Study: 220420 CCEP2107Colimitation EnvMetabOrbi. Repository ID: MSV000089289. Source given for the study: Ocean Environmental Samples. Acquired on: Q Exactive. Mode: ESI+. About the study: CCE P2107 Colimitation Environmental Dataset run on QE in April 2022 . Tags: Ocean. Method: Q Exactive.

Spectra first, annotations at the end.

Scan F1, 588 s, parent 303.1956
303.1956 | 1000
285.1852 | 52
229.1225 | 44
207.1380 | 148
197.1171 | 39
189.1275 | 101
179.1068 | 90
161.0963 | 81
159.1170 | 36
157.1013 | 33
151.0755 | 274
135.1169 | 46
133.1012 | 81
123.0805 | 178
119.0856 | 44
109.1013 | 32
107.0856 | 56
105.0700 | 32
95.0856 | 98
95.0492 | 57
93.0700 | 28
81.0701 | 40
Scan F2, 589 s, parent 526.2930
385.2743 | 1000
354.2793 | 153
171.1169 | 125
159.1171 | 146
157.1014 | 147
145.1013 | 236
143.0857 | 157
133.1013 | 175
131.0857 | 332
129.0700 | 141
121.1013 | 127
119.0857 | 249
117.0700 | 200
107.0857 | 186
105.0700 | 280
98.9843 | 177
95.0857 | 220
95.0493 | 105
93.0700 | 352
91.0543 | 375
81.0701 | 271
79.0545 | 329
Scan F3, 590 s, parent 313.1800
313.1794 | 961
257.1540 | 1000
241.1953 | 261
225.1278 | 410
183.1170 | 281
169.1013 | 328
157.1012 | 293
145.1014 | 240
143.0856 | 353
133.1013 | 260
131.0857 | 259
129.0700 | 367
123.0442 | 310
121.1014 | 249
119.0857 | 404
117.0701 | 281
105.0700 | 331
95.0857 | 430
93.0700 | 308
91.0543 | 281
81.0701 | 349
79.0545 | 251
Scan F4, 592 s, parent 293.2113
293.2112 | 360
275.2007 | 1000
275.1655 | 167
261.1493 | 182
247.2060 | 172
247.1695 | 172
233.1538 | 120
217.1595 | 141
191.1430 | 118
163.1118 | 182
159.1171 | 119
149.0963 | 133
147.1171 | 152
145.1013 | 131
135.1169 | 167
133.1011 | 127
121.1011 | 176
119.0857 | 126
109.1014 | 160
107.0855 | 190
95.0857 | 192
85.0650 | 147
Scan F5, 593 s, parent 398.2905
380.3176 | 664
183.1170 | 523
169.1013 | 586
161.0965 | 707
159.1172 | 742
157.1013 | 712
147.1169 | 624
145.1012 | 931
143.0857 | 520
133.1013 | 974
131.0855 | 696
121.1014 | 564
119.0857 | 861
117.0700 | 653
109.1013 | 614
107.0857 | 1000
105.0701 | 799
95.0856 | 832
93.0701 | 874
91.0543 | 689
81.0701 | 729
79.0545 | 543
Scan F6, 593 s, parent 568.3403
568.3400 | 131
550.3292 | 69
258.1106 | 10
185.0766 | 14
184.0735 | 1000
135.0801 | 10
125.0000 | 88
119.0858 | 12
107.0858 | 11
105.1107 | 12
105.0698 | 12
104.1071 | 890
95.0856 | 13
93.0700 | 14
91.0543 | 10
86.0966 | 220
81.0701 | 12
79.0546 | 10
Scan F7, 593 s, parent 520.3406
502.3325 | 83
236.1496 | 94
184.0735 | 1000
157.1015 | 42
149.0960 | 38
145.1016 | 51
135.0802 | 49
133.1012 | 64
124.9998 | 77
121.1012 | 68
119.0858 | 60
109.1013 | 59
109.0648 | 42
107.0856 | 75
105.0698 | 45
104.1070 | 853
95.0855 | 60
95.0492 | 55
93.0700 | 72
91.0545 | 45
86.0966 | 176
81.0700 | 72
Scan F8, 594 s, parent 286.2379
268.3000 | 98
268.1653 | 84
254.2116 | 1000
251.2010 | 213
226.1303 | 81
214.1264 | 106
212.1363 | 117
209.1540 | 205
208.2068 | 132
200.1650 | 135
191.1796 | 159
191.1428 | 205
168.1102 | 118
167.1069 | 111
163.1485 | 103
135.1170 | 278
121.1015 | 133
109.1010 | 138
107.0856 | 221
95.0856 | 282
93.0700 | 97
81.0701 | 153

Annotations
F1 (303.1956): The ion is C19H27O3+.
Peak assignments: 81.0701 C6H9+ | 93.0700 C7H9+ | 95.0492 C6H7O+ | 95.0856 C7H11+ | 105.0700 C8H9+ (loss of C11H18O3) | 107.0856 C8H11+ (loss of C11H16O3) | 109.1013 C8H13+ (loss of C11H14O3) | 119.0856 C9H11+ (loss of C10H16O3) | 123.0805 C8H11O+ (loss of C11H16O2) | 135.1169 C10H15+ (loss of C9H12O3) | 151.0755 C9H11O2+ (loss of C10H16O) | 157.1013 C12H13+ (loss of C7H14O3) | 159.1170 C12H15+ (loss of C7H12O3) | 161.0963 C11H13O+ (loss of C8H14O2) | 179.1068 C11H15O2+ (loss of C8H12O) | 189.1275 C13H17O+ (loss of C6H10O2) | 197.1171 C11H17O3+ (loss of C8H10) | 207.1380 C13H19O2+ (loss of C6H8O) | 229.1225 C15H17O2+ (loss of C4H10O) | 285.1852 C19H25O2+ (loss of H2O) | 303.1956 precursor
F2 (526.2930): The ion is C27H45NO7P+. Class: Glycerophospholipids.
Peak assignments: 79.0545 C6H7+ | 81.0701 C6H9+ | 91.0543 C7H7+ | 93.0700 C7H9+ | 95.0493 C6H7O+ | 95.0857 C7H11+ | 98.9843 H4O4P+ | 105.0700 C8H9+ | 107.0857 C8H11+ | 117.0700 C9H9+ | 119.0857 C9H11+ | 121.1013 C9H13+ | 129.0700 C10H9+ | 131.0857 C10H11+ | 143.0857 C11H11+ | 157.1014 C12H13+ | 159.1171 C12H15+ | 171.1169 C13H15+ | 354.2793 C24H36NO+ (loss of C3H9O6P) | 385.2743 C25H37O3+ (loss of C2H8NO4P)
F3 (313.1800): The ion is C20H25O3+.
Peak assignments: 79.0545 C6H7+ | 81.0701 C6H9+ | 91.0543 C7H7+ | 93.0700 C7H9+ | 95.0857 C7H11+ | 105.0700 C8H9+ | 117.0701 C9H9+ (loss of C11H16O3) | 119.0857 C9H11+ (loss of C11H14O3) | 121.1014 C9H13+ (loss of C11H12O3) | 123.0442 C7H7O2+ (loss of C13H18O) | 129.0700 C10H9+ (loss of C10H16O3) | 131.0857 C10H11+ (loss of C10H14O3) | 143.0856 C11H11+ (loss of C9H14O3) | 157.1012 C12H13+ (loss of C8H12O3) | 169.1013 C13H13+ (loss of C7H12O3) | 183.1170 C14H15+ (loss of C6H10O3) | 225.1278 C16H17O+ (loss of C4H8O2) | 241.1953 C18H25+ (loss of C2O3) | 257.1540 C17H21O2+ (loss of C3H4O) | 313.1794 precursor
F4 (293.2113): The ion is C18H29O3+.
Ranked candidates for C18H28O3 [M+H]+: FA 18:4+1O, CCC=CCC1C(=O)C=CC1CCCCCCCC(=O)O: 0.15 | other: 0.85
Peak assignments: 85.0650 C5H9O+ | 95.0857 C7H11+ (loss of C11H18O3) | 107.0855 C8H11+ (loss of C10H18O3) | 109.1014 C8H13+ (loss of C10H16O3) | 119.0857 C9H11+ (loss of C9H18O3) | 121.1011 C9H13+ (loss of C9H16O3) | 135.1169 C10H15+ (loss of C8H14O3) | 147.1171 C11H15+ (loss of C7H14O3) | 149.0963 C10H13O+ (loss of C8H16O2) | 159.1171 C12H15+ (loss of C6H14O3) | 163.1118 C11H15O+ (loss of C7H14O2) | 191.1430 C13H19O+ (loss of C5H10O2) | 217.1595 C15H21O+ (loss of C3H8O2) | 233.1538 C15H21O2+ (loss of C3H8O) | 247.1695 C16H23O2+ (loss of C2H6O) | 247.2060 C17H27O+ (loss of CH2O2) | 275.2007 C18H27O2+ (loss of H2O) | 293.2112 precursor
F5 (398.2905): The ion is C22H40NO5+.
Peak assignments: 79.0545 C6H7+ | 81.0701 C6H9+ | 91.0543 C7H7+ | 93.0701 C7H9+ | 95.0856 C7H11+ | 105.0701 C8H9+ | 107.0857 C8H11+ | 109.1013 C8H13+ | 117.0700 C9H9+ | 119.0857 C9H11+ | 121.1014 C9H13+ | 131.0855 C10H11+ | 143.0857 C11H11+ | 147.1169 C11H15+ | 157.1013 C12H13+ | 159.1172 C12H15+ | 161.0965 C11H13O+ | 169.1013 C13H13+ | 183.1170 C14H15+
F6 (568.3403): Level 3: LPC 22:6 | C30H50NO7P | [M+H]+.
Peak assignments: 86.0966 C5H12N+ | 104.1071 C5H14NO+ | 125.0000 C2H6O4P+ | 184.0735 C5H15NO4P+ | 550.3292 C30H49NO6P+ (loss of H2O) | 568.3400 precursor
F7 (520.3406): Level 3: LPC 18:2 | C26H50NO7P | [M+H]+.
Peak assignments: 81.0700 C6H9+ | 86.0966 C5H12N+ | 91.0545 C7H7+ | 93.0700 C7H9+ | 95.0492 C6H7O+ | 95.0855 C7H11+ | 104.1070 C5H14NO+ | 105.0698 C8H9+ | 107.0856 C8H11+ | 109.0648 C7H9O+ | 109.1013 C8H13+ | 119.0858 C9H11+ | 121.1012 C9H13+ | 124.9998 C2H6O4P+ | 135.0802 C9H11O+ | 157.1015 C12H13+ | 184.0735 C5H15NO4P+
F8 (286.2379): The ion is C16H32NO3+.
Peak assignments: 81.0701 C6H9+ | 93.0700 C7H9+ (loss of C9H23NO3) | 95.0856 C7H11+ (loss of C9H21NO3) | 107.0856 C8H11+ (loss of C8H21NO3) | 109.1010 C8H13+ (loss of C8H19NO3) | 121.1015 C9H13+ (loss of C7H19NO3) | 135.1170 C10H15+ (loss of C6H17NO3) | 191.1428 C13H19O+ (loss of C3H13NO2) | 191.1796 C14H23+ (loss of C2H9NO3) | 200.1650 C11H22NO2+ (loss of C5H10O) | 208.2068 C14H26N+ (loss of C2H6O3) | 209.1540 C13H21O2+ (loss of C3H11NO) | 251.2010 C16H27O2+ (loss of H2O + NH3) | 254.2116 C15H28NO2+ (loss of CH4O)
